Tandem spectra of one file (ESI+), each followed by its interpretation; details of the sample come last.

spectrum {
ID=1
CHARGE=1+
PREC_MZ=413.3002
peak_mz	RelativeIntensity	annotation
395.2893	1.00	C22H39N2O4+ (loss of H2O)
72.0810	0.75	C4H10N+
120.0807	0.56	C8H10N+
413.3017	0.53	C22H41N2O5+ precursor
70.0654	0.50	C4H8N+
86.0965	0.39	C5H12N+
377.2802	0.35	C22H37N2O3+ (loss of 2 H2O)
359.2701	0.29	C22H35N2O2+ (loss of 3 H2O)
156.0770	0.29
395.2418	0.25
110.0714	0.24
360.2520	0.23	C22H34NO3+ (loss of 2 H2O + NH3)
271.1699	0.15
289.1811	0.15
}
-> C22H41N2O5+; most likely C22H40N2O5 as [M+H]+. No structure assigned. Estimated probability 0.96. Retention time: 198 s.
Chance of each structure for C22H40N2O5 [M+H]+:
CCCCCC(O)C=CC1OC(O)CC(O)C1CC=CCC(=O)NCCCCN (in silico): 9%
CCCCCC(O)C=CC1C(O)CC(O)C1CC(=O)CCC(=O)NCCCCN (in silico): 5%
none of these: 86%

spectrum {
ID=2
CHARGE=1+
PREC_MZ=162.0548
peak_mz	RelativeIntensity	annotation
162.0550	1.00	C9H8NO2+ precursor
144.0444	0.41	C9H6NO+ (loss of H2O)
116.0495	0.34	C8H6N+ (loss of CH2O2)
105.0699	0.09
134.0599	0.06	C8H8NO+ (loss of CO)
119.0855	0.05
131.0491	0.04
133.1009	0.04
91.0542	0.03	C7H7+ (loss of C2HNO2)
79.0545	0.02	C6H7+ (loss of C3HNO2)
143.0856	0.02
120.0444	0.02	C7H6NO+ (loss of C2H2O)
145.0478	0.02
133.0647	0.02
}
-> The ion is C9H8NO2+. Possibly formed in the source. Estimated probability 1.00. Retention time: 208 s.

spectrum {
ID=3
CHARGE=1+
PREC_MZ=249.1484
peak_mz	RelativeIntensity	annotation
249.1484	1.00	C15H21O3+ precursor
177.0910	0.44	C11H13O2+ (loss of C4H8O)
231.1380	0.12	C15H19O2+ (loss of H2O)
131.0855	0.09	C10H11+
159.0806	0.05	C11H11O+ (loss of C4H10O2)
91.0542	0.04	C7H7+
109.1011	0.03	C8H13+
117.0698	0.03	C9H9+
119.0855	0.03	C9H11+
185.1326	0.03	C14H17+ (loss of CH2O2 + H2O)
105.0699	0.03	C8H9+
67.0546	0.02	C5H7+
145.1014	0.02	C11H13+
178.0944	0.02
}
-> C15H21O3+; most likely C15H20O3 as [M+H]+. No structure assigned. Estimated probability 0.86. Retention time: 188 s.

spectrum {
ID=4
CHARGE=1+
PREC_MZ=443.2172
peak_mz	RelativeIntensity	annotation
72.0811	1.00	C4H10N+
443.2175	0.60	C24H31N2O6+ precursor
425.2072	0.46	C24H29N2O5+ (loss of H2O)
354.1338	0.21	C20H20NO5+ (loss of C4H11NO)
313.1061	0.19	C18H17O5+
86.0965	0.18	C5H12N+
163.0753	0.17	C10H11O2+
70.0655	0.14	C4H8N+
136.0757	0.13	C8H10NO+
355.1161	0.12
193.0498	0.12	C10H9O4+
120.0806	0.10	C8H10N+
426.1989	0.10
165.0549	0.08	C9H9O3+
}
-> The ion is C24H31N2O6+. Estimated probability 0.95. Retention time: 193 s.

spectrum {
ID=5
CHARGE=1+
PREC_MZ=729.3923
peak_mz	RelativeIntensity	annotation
468.2816	1.00	C22H38N5O6+
70.0654	0.95	C4H8N+
169.0969	0.67	C8H13N2O2+
86.0966	0.44	C5H12N+
266.1493	0.42	C13H20N3O3+
120.0809	0.42	C8H10N+
141.1021	0.37	C7H13N2O+
234.1236	0.34	C12H16N3O2+
126.0554	0.21	C6H8NO2+
195.1127	0.13	C10H15N2O2+
359.1727	0.12
98.0605	0.11	C5H8NO+
130.0655	0.10	C9H8N+
282.1814	0.08	C14H24N3O3+
}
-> C35H53N8O9+; most likely C35H52N8O9 as [M+H]+. No structure assigned. Estimated probability 0.91. Retention time: 206 s.
Chance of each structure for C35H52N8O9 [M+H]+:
CC(C)CC(NC(=O)C(C)NC(=O)C1CCCN1C(=O)C1CCCN1C(=O)C(Cc1ccccc1)NC(=O)C(N)CC(N)=O)C(=O)NC(C)C(=O)O (in silico): 19%
none of these: 81%

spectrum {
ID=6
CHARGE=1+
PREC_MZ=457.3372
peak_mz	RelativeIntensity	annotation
86.0965	1.00	C5H12N+
72.0810	0.28	C4H10N+
199.1805	0.27	C11H23N2O+
227.1755	0.27	C12H23N2O2+
185.1647	0.23	C10H21N2O+
213.1598	0.18	C11H21N2O2+
231.1702	0.17	C11H23N2O3+
245.1861	0.15	C12H25N2O3+
95.0856	0.11	C7H11+
84.0809	0.10	C5H10N+
121.1009	0.07	C9H13+
293.2108	0.07	C18H29O3+
109.1013	0.06	C8H13+
107.0857	0.06	C8H11+
}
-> C23H45N4O5+; most likely C23H44N4O5 as [M+H]+. No structure assigned. Estimated probability 0.96. Retention time: 207 s.

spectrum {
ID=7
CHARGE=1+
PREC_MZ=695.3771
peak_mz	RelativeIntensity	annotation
70.0655	1.00	C4H8N+
217.1340	0.81	C13H17N2O+
245.1285	0.71	C14H17N2O2+
344.1972	0.24	C19H26N3O3+
120.0807	0.19	C8H10N+
136.0757	0.17	C8H10NO+
72.0811	0.14	C4H10N+
461.2771	0.13
207.1126	0.13	C11H15N2O2+
235.1082	0.10	C12H15N2O3+
219.1495	0.07	C13H19N2O+
86.0966	0.07	C5H12N+
246.1310	0.06
218.1365	0.05
}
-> C36H51N6O8+; most likely C36H50N6O8 as [M+H]+. No structure assigned. Estimated probability 0.98. Retention time: 214 s.
Chance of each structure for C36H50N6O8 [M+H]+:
CC(NC(=O)C(N)Cc1ccc(O)cc1)C(=O)N1CCCC1C(=O)NC(Cc1ccccc1)C(=O)NC(C(=O)NC(C(=O)O)C(C)C)C(C)C (in silico): 23%
none of these: 77%

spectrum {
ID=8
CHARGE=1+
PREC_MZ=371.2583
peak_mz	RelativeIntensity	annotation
353.2474	1.00	C24H33O2+ (loss of H2O)
270.1975	0.91
211.1481	0.52	C16H19+
253.1948	0.42	C19H25+
335.2365	0.39	C24H31O+ (loss of 2 H2O)
252.1874	0.35	C19H24+•
271.2026	0.27
81.0700	0.21
145.1012	0.21	C11H13+
95.0855	0.20	C7H11+
159.1171	0.20	C12H15+
157.1013	0.20	C12H13+
147.1167	0.18	C11H15+
93.0697	0.17	C7H9+
}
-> Level 3: related to the [M+H-2H2O]+ ion of 3a,4b,7a-trihydroxy-5b-cholanoic acid, CC(CCC(=O)O)C1CCC2C3C(O)CC4C(O)C(O)CCC4(C)C3CCC12C, with -H2 (-2.0157 Da). Ion formula C24H35O3+. The link is tentative. Retention time: 215 s.

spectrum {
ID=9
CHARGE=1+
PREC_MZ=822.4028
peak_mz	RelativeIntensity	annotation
70.0654	1.00	C4H8N+
169.0971	0.81	C8H13N2O2+
279.1340	0.38	C14H19N2O4+
268.1656	0.28	C13H22N3O3+
141.1018	0.27	C7H13N2O+
249.1228	0.13	C13H17N2O3+
240.1704	0.13	C12H22N3O2+
120.0805	0.12	C8H10N+
356.1605	0.11
72.0810	0.09	C4H10N+
277.1192	0.05
397.2050	0.04	C13H29N6O8+
427.1972	0.04
186.1247	0.04
}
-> C41H56N7O11+; most likely C41H55N7O11 as [M+H]+. No structure assigned. Class: Carboxylic acids and derivatives. Estimated probability 0.94. Retention time: 203 s.

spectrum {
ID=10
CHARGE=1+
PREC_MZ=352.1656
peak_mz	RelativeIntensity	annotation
159.0918	1.00	C10H11N2+ tryptophan immonium
144.0808	0.44	C10H10N+
335.1390	0.31	C20H19N2O3+ (loss of NH3)
130.0652	0.30	C9H8N+ indolylmethyl (quinolinium)
132.0809	0.23	C9H10N+ (*Cc1c[nH]c2ccccc12)
170.0600	0.22	C11H8NO+
120.0808	0.18	C8H10N+ phenylalanine immonium
162.0551	0.16
146.0602	0.10	C9H8NO+
162.1124	0.08
334.2051	0.08
175.1231	0.05
84.0808	0.05
160.0950	0.04
}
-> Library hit: Trp-Phe; C20H21N3O3; [M+H]+; NC(Cc1c[nH]c2ccccc12)C(=O)NC(Cc1ccccc1)C(=O)O. Retention time: 191 s.

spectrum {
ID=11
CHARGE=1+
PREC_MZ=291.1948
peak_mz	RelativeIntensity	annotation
291.1949	1.00	C18H27O3+ precursor
273.1848	0.53	C18H25O2+ (loss of H2O)
135.0804	0.32	C9H11O+
149.0961	0.31	C10H13O+
81.0701	0.30	C6H9+
119.0855	0.23	C9H11+
131.0853	0.23	C10H11+
107.0855	0.23	C8H11+
105.0699	0.22	C8H9+
145.1012	0.22	C11H13+
109.0648	0.21	C7H9O+
93.0700	0.20	C7H9+
121.0649	0.18	C8H9O+
67.0545	0.17	C5H7+
}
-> The ion is C18H27O3+. Estimated probability 1.00. Retention time: 209 s.

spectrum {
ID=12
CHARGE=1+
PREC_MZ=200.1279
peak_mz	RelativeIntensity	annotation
76.0395	1.00	C2H6NO2+
97.1012	0.90	C7H13+
125.0961	0.48	C8H13O+ (loss of C2H5NO2)
55.0548	0.42	C4H7+
200.1283	0.37	C10H18NO3+ precursor
83.0856	0.34	C6H11+
182.1537	0.22
107.0853	0.16	C8H11+ (loss of C2H7NO3)
86.0965	0.14	C5H12N+
74.0967	0.14	C4H12N+
81.0700	0.12	C6H9+
157.1013	0.11
67.0546	0.11	C5H7+
69.0701	0.10	C5H9+
}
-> The ion is C10H18NO3+. Class: Carboxylic acids and derivatives. Estimated probability 1.00. Retention time: 209 s.

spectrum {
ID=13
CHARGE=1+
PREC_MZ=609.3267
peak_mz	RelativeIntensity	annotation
466.2339	1.00	C26H32N3O5+
467.2398	0.36
343.1652	0.24	C19H23N2O4+
344.1728	0.20	C19H24N2O4+•
359.1602	0.18	C19H23N2O5+
468.2492	0.17	C26H34N3O5+
299.1389	0.15	C17H19N2O3+
591.3172	0.15	C33H43N4O6+ (loss of H2O)
360.1638	0.14	C14H24N4O7+•
301.1540	0.11	C17H21N2O3+
394.2130	0.09	C23H28N3O3+
438.2025	0.08	C24H28N3O5+
180.1016	0.07	C10H14NO2+
86.0965	0.07	C5H12N+
}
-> C33H45N4O7+; most likely C33H44N4O7 as [M+H]+. No structure assigned. Class: Tetrapyrroles and derivatives. Estimated probability 0.98. Retention time: 216 s.

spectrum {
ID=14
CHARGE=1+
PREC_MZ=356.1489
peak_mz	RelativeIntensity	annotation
356.1502	1.00	C20H22NO5+ precursor
147.0440	0.89	C9H7O2+
339.1228	0.32	C20H19O5+ (loss of NH3)
236.0911	0.32	C12H14NO4+
237.0755	0.28	C12H13O5+
219.0656	0.26	C12H11O4+
213.1277	0.23	C15H17O+
81.0701	0.21	C6H9+
86.0965	0.20	C5H12N+
109.1012	0.18	C8H13+
95.0857	0.17	C7H11+
121.1010	0.16	C9H13+
218.0813	0.16	C12H12NO3+
325.1136	0.15
}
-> The ion is C20H22NO5+. Estimated probability 0.92. Retention time: 213 s.

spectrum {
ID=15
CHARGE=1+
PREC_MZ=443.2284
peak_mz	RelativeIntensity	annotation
443.2286	1.00	C23H31N4O5+ precursor
114.1026	0.90	C5H12N3+
72.0811	0.69	C4H10N+
131.1291	0.48	C5H15N4+
225.0911	0.22	C15H13O2+
60.0561	0.15
267.1015	0.15	C17H15O3+
97.0760	0.14	C5H9N2+
70.0654	0.10	C4H8N+
107.0489	0.10	C7H7O+
86.0965	0.09	C5H12N+
177.0548	0.08	C10H9O3+
425.2167	0.07	C23H29N4O4+ (loss of H2O)
260.1281	0.06	C15H18NO3+
}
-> C23H31N4O5+; most likely C23H30N4O5 as [M+H]+. No structure assigned. Estimated probability 0.99. Retention time: 186 s.

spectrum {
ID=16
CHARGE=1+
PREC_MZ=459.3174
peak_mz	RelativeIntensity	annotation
86.0965	1.00	C5H12N+
248.0656	0.56
136.0394	0.47	C7H6NO2+
233.1493	0.43	C10H21N2O4+
199.1808	0.35	C11H23N2O+
74.0603	0.29	C3H8NO+
232.0703	0.24
166.0866	0.22	C9H12NO2+
84.0808	0.18	C5H10N+
227.1758	0.18	C12H23N2O2+
72.0810	0.15	C4H10N+
187.1443	0.14	C9H19N2O2+
215.1391	0.14	C10H19N2O3+
162.1123	0.12	C7H16NO3+
}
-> C22H43N4O6+; most likely C22H42N4O6 as [M+H]+. No structure assigned. Estimated probability 0.96. Retention time: 197 s.

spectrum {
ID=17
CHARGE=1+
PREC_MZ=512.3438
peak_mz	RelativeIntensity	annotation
215.1392	1.00	C10H19N2O3+
70.0654	0.54	C4H8N+
86.0965	0.44	C5H12N+
185.1283	0.12	C9H17N2O2+
157.1335	0.06	C8H17N2O+
216.1424	0.05
169.1333	0.03
120.0807	0.03
328.2236	0.02
138.0550	0.02
}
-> The ion is C25H46N5O6+. Class: Polypeptides. Estimated probability 0.99. Retention time: 197 s.

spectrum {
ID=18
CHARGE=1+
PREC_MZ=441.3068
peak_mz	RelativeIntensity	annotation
70.0654	1.00	C4H8N+
169.1336	0.59	C9H17N2O+
72.0811	0.40	C4H10N+
211.1441	0.40	C11H19N2O2+
197.1285	0.39	C10H17N2O2+
183.1492	0.34	C10H19N2O+
328.2228	0.27	C16H30N3O4+
86.0965	0.25	C5H12N+
441.3056	0.18	C22H41N4O5+ precursor
310.2118	0.14	C16H28N3O3+
231.1706	0.12	C11H23N2O3+
120.0808	0.08	C8H10N+
98.0601	0.06	C5H8NO+
136.0760	0.05	C8H10NO+
}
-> C22H41N4O5+; most likely C22H40N4O5 as [M+H]+. No structure assigned. Estimated probability 0.99. Retention time: 194 s.

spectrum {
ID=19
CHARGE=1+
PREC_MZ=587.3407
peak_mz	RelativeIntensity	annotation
86.0965	1.00	C5H12N+
200.1394	0.72	C9H18N3O2+
70.0654	0.36	C4H8N+
72.0811	0.33	C4H10N+
228.1347	0.33	C10H18N3O3+
357.1783	0.31	C17H27NO7+•
215.1386	0.22	C10H19N2O3+
118.0863	0.20	C5H12NO2+
102.0550	0.18	C4H8NO2+
141.1018	0.08	C7H13N2O+
211.1082	0.07	C10H15N2O3+
155.1173	0.06	C8H15N2O+
84.0808	0.06	C5H10N+
231.1707	0.06	C11H23N2O3+
}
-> C26H47N6O9+; most likely C26H46N6O9 as [M+H]+. No structure assigned. Estimated probability 0.93. Retention time: 188 s.

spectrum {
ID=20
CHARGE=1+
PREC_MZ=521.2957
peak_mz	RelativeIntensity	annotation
86.0965	1.00	C5H12N+
199.1804	0.41	C11H23N2O+
277.1179	0.31	C14H17N2O4+
227.1754	0.25	C12H23N2O2+
120.0810	0.17	C8H10N+
166.0862	0.16	C9H12NO2+
231.1132	0.12	C13H15N2O2+
177.0549	0.11	C10H9O3+
243.1344	0.07	C11H19N2O4+
215.1394	0.06	C10H19N2O3+
84.0446	0.05	C4H6NO+
70.0655	0.05	C4H8N+
295.1288	0.05	C14H19N2O5+
84.0810	0.05	C5H10N+
}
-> C26H41N4O7+; most likely C26H40N4O7 as [M+H]+. No structure assigned. Estimated probability 0.99. Retention time: 203 s.
Chance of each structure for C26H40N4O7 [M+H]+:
CCC(C)C(N)C(=O)NC(C(=O)NC(CCC(=O)O)C(=O)NC(Cc1ccccc1)C(=O)O)C(C)CC (in silico): 11%
CCC(C)C(N)C(=O)NC(CC(C)C)C(=O)NC(CCC(=O)O)C(=O)NC(Cc1ccccc1)C(=O)O (in silico): 4%
CCC(C)C(NC(=O)C(N)CC(C)C)C(=O)NC(CCC(=O)O)C(=O)NC(Cc1ccccc1)C(=O)O (in silico): 4%
none of these: 81%

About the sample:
Organism or sample type: Homo sapiens
Mass spectrometer: Q Exactive
Study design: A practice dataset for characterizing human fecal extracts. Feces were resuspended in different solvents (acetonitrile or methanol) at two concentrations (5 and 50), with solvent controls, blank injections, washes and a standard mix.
Preparation in this study: Fecal samples resuspended in 5 or 50 percent ACN or MeOH; Q Exactive LC-MS/MS.
Extract: 50% methanol
Material: feces
Title: Fecal characterization test dataset
